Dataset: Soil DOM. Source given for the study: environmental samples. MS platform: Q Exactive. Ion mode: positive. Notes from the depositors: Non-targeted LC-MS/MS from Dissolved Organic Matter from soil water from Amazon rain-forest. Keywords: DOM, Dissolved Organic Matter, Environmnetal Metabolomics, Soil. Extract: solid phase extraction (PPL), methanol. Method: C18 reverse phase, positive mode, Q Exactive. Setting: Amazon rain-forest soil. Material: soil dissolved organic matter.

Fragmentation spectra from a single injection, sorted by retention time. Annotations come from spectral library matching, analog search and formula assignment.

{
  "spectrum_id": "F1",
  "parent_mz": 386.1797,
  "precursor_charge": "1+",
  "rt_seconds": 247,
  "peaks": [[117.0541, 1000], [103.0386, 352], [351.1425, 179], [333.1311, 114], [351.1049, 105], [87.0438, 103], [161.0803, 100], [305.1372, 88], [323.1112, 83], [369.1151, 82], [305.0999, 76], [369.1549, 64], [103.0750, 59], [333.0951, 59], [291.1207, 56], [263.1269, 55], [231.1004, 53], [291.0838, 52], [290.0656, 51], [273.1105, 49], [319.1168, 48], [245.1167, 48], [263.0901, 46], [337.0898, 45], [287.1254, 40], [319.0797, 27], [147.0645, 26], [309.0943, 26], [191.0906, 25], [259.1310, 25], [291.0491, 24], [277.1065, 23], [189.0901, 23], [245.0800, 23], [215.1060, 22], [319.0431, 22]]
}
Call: Likely formula C18H24O8 ([M+NH4]+, ion C18H28NO8+).

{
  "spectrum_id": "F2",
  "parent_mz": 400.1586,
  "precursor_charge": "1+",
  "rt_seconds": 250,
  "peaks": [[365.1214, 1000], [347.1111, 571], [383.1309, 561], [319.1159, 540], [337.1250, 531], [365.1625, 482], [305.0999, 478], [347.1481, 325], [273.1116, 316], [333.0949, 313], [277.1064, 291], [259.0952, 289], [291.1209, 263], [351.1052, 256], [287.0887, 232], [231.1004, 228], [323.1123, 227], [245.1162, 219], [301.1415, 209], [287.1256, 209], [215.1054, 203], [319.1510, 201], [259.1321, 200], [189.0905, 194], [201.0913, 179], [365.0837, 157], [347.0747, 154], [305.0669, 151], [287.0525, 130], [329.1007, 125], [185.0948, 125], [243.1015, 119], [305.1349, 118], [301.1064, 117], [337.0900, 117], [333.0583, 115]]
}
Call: Likely formula C18H22O9 ([M+NH4]+, ion C18H26NO9+).

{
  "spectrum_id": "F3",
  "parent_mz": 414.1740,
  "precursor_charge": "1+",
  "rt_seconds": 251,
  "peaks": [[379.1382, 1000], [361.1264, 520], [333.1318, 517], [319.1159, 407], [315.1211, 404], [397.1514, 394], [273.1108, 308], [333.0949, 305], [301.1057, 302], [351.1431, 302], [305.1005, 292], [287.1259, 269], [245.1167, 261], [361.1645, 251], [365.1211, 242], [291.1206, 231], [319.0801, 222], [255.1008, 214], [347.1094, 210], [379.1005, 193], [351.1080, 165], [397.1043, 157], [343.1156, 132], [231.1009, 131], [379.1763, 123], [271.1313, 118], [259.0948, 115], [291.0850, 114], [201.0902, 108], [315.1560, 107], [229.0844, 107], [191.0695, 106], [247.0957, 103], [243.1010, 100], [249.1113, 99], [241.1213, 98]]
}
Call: Likely formula C19H24O9 ([M+NH4]+, ion C19H28NO9+).

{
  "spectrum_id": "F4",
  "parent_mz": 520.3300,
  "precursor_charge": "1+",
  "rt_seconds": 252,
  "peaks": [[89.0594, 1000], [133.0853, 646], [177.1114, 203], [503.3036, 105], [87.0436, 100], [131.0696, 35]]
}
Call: undecaethylene glycol, C22H46O12, [M+NH4]+, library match (level 2). SMILES OCCOCCOCCOCCOCCOCCOCCOCCOCCOCCOCCO A positional isomer or stereoisomer could give the same spectrum. Belongs to Organic oxygen compounds / Organooxygen compounds.

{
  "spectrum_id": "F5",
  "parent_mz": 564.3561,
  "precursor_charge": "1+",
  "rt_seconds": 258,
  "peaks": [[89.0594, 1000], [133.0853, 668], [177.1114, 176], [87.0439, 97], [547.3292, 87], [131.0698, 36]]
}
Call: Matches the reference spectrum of dodecaethylene glycol. Formula C24H50O13, ion [M+NH4]+, structure OCCOCCOCCOCCOCCOCCOCCOCCOCCOCCOCCOCCO. Isomers are not excluded. Belongs to Organooxygen compounds.

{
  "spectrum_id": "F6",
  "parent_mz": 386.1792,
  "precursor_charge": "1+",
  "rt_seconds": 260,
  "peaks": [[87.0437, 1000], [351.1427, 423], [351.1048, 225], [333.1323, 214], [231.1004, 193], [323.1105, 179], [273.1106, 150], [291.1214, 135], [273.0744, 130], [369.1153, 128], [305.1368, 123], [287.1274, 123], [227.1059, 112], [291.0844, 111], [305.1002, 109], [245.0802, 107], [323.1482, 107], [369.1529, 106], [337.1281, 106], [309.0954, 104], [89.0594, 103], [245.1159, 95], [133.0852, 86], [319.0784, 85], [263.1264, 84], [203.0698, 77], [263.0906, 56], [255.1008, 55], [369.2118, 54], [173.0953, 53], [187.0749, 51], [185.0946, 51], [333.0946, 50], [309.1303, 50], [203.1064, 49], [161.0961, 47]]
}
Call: Likely formula C18H24O8 ([M+NH4]+, ion C18H28NO8+).

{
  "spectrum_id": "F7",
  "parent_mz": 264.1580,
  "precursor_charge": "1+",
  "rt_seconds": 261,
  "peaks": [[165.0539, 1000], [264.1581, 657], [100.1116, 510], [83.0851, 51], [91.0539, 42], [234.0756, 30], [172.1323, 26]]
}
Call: Ion formula C15H22NO3+; adduct and structure open.

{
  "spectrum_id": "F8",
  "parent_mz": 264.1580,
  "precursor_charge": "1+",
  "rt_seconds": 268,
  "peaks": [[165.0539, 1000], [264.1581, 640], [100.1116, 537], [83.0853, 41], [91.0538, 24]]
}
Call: Likely formula C15H21NO3 ([M+H]+, ion C15H22NO3+).

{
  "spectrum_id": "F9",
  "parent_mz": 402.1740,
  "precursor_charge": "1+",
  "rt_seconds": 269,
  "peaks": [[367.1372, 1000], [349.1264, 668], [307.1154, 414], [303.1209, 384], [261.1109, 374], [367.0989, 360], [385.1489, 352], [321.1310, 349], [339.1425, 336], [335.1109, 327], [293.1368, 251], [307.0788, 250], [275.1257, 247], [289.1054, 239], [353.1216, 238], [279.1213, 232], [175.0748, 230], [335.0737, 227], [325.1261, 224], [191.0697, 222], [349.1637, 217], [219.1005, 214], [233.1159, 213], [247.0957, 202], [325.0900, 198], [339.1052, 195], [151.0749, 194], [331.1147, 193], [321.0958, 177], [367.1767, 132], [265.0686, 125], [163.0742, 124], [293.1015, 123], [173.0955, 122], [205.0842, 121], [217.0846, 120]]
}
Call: Likely formula C18H24O9 ([M+NH4]+, ion C18H28NO9+).

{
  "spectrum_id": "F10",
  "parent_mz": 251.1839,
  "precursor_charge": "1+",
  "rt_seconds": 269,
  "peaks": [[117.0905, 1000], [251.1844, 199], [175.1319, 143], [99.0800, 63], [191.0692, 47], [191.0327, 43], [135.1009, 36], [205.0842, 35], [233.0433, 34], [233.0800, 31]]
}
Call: Likely formula C12H26O5 ([M+H]+, ion C12H27O5+). Class: Organooxygen compounds.
Ranked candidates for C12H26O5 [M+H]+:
- CC(O)COCC(C)OC(C)COCC(C)O: 29%
- Tetrapropylene glycol, CC(O)COC(C)COC(C)COC(C)CO: 18%
- CC(O)COC(C)COCC(C)OCC(C)O: 17%
- 1-[2-[2-(2-hydroxypropoxy)propoxy]propoxy]propan-2-ol, CC(O)COCC(C)OCC(C)OCC(C)O: 9%
- 3-[3-[3-(3-hydroxypropoxy)propoxy]propoxy]propan-1-ol, OCCCOCCCOCCCOCCCO: 9%
- not listed: 18%

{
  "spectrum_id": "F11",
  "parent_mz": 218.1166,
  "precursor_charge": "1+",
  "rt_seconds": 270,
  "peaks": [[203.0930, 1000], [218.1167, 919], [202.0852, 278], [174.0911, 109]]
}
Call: Ion formula C13H16NO2+; adduct and structure open.
Ranked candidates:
- 6,7-dimethoxy-1,2-dimethylisoquinolin-2-ium, COc1cc2cc[n+](C)c(C)c2cc1OC as [M]+: 9%
- 6,7-dimethoxy-1,3-dimethylisoquinoline, COc1cc2cc(C)nc(C)c2cc1OC as [M+H]+: 7%
- not listed: 84%

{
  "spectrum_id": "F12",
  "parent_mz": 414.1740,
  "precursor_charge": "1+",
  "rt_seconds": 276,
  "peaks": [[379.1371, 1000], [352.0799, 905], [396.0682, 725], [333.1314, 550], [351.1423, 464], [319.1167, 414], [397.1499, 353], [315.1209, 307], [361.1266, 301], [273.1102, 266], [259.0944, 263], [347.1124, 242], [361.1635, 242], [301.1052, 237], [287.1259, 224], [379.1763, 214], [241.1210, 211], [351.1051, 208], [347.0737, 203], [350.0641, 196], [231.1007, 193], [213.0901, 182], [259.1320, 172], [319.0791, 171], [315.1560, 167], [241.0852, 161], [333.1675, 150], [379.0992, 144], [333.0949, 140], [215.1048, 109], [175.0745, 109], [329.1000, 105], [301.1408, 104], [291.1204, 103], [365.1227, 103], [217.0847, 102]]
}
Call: Likely formula C19H24O9 ([M+NH4]+, ion C19H28NO9+).

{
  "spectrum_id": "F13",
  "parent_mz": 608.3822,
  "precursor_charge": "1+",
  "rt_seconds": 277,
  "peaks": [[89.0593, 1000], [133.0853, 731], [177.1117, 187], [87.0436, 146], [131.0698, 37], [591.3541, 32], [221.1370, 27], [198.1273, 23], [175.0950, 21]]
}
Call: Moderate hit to HO-PEG13-OH, C(COCCOCCOCCOCCOCCO)OCCOCCOCCOCCOCCOCCOCCO; C26H54O14 as [M+NH4]+. The formula is firmer than the structure.

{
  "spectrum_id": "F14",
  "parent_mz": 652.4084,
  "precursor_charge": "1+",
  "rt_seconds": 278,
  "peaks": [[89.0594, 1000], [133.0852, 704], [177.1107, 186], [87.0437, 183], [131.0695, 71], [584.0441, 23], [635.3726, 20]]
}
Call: Level 3: C28H58O15 | [M+NH4]+ | HO-PEG14-OH or isomer | C(COCCOCCOCCOCCOCCOCCOCCOCCOCCO)OCCOCCOCCOCCO

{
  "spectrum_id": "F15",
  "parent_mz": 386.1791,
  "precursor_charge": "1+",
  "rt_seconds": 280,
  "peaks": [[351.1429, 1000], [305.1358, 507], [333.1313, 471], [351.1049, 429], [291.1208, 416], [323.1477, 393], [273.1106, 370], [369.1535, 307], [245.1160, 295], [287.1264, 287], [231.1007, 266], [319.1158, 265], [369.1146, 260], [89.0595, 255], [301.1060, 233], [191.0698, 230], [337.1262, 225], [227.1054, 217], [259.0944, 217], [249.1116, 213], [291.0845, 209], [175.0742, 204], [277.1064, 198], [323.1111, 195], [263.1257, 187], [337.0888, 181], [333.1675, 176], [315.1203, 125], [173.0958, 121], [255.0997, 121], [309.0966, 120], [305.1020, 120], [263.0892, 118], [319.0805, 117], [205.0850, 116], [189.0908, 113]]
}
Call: Likely formula C18H24O8 ([M+NH4]+, ion C18H28NO8+).

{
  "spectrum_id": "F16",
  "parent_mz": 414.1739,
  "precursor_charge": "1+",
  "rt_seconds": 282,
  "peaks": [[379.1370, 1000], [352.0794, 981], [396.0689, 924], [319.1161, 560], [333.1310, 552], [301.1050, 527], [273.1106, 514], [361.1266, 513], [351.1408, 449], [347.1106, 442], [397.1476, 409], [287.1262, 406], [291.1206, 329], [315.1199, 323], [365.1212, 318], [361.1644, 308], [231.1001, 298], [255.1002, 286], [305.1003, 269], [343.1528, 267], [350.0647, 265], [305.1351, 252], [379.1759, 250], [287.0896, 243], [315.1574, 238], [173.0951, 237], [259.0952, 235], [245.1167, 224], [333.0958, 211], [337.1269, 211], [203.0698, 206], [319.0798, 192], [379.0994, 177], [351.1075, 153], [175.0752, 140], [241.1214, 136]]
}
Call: Likely formula C19H24O9 ([M+NH4]+, ion C19H28NO9+).

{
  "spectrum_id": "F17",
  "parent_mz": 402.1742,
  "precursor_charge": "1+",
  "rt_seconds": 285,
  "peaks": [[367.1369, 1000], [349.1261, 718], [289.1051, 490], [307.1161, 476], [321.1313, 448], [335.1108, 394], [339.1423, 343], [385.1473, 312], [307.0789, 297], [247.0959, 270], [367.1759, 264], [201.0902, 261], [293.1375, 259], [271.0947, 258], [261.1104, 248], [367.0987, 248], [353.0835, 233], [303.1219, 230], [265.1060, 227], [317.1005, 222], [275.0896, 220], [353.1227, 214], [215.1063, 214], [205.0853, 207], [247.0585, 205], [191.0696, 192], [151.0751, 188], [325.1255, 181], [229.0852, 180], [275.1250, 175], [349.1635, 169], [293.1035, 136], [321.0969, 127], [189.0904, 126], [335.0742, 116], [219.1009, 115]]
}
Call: Likely formula C18H24O9 ([M+NH4]+, ion C18H28NO9+).

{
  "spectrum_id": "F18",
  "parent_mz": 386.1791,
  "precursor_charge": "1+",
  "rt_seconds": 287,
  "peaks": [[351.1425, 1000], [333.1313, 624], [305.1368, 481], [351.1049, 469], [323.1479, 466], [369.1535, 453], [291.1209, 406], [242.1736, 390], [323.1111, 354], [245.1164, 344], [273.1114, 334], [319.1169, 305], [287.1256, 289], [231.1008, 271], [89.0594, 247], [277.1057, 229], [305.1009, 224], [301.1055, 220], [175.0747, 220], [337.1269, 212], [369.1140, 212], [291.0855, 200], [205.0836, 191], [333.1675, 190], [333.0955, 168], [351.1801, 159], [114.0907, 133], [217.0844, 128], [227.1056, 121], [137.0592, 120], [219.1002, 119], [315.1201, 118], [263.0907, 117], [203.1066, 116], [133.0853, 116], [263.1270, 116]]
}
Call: Ion formula C18H28NO8+; adduct and structure open.
